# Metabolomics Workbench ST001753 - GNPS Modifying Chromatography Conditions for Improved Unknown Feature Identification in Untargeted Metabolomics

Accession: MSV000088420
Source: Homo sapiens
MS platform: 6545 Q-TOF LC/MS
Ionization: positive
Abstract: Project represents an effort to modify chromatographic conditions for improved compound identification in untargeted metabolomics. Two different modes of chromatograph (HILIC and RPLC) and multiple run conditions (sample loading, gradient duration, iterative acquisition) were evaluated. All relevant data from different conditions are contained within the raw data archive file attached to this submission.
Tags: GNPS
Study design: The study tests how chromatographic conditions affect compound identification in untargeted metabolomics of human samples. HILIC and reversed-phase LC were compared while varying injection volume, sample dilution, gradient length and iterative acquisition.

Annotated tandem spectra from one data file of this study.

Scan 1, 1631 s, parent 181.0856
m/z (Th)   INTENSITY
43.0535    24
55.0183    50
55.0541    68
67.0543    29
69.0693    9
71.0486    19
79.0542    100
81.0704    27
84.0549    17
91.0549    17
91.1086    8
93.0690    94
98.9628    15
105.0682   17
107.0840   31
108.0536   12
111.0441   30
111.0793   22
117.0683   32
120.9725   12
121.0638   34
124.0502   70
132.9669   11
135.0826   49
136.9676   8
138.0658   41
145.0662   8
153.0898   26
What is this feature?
Composition C10H13O3+; not identified further. Estimated probability 0.99.
Candidates for C10H12O3 [M+H]+, with the chance of each: 4,7a-dimethyl-6,7-dihydro-3H-2-benzofuran-1,5-dione, CC1=C2COC(=O)C2(C)CCC1=O: 0.15; something else: 0.85
Peak assignments: 43.0535 = C3H7+; 55.0183 = C3H3O+; 55.0541 = C4H7+; 67.0543 = C5H7+; 69.0693 = C5H9+; 71.0486 = C4H7O+; 79.0542 = C6H7+; 81.0704 = C6H9+; 91.0549 = C7H7+ (C3H6O3 lost); 93.0690 = C7H9+ (C3H4O3 lost); 111.0441 = C6H7O2+ (C4H6O lost); 111.0793 = C7H11O+ (C3H2O2 lost); 121.0638 = C8H9O+ (C2H4O2 lost); 153.0898 = C9H13O2+ (CO lost)

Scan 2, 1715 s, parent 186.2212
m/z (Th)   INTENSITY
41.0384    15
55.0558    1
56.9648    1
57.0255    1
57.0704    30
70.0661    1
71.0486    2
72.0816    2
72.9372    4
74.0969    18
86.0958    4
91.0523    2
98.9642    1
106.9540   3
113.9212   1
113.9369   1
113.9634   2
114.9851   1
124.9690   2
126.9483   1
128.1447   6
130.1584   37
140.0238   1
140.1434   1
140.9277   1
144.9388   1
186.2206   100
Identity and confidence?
Composition C12H28N+; not identified further. Class: Organonitrogen compounds. Estimated probability 1.00.
Peak assignments: 41.0384 = C3H5+; 57.0704 = C4H9+; 72.0816 = C4H10N+; 74.0969 = C4H12N+; 86.0958 = C5H12N+; 130.1584 = C8H20N+ (C4H8 lost); 186.2206 = C12H28N+ precursor

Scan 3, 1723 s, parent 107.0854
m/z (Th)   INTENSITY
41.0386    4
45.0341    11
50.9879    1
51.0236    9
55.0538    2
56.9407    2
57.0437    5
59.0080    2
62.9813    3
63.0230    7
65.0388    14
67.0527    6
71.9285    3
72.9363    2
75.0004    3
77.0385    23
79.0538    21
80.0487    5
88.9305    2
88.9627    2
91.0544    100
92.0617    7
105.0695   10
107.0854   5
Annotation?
Composition C8H11+; not identified further. Estimated probability 1.00.
Peak assignments: 51.0236 = C4H3+ (C4H8 lost); 63.0230 = C5H3+ (C3H8 lost); 65.0388 = C5H5+ (C3H6 lost); 77.0385 = C6H5+ (C2H6 lost); 79.0538 = C6H7+ (C2H4 lost); 91.0544 = C7H7+ (CH4 lost); 107.0854 = C8H11+ precursor
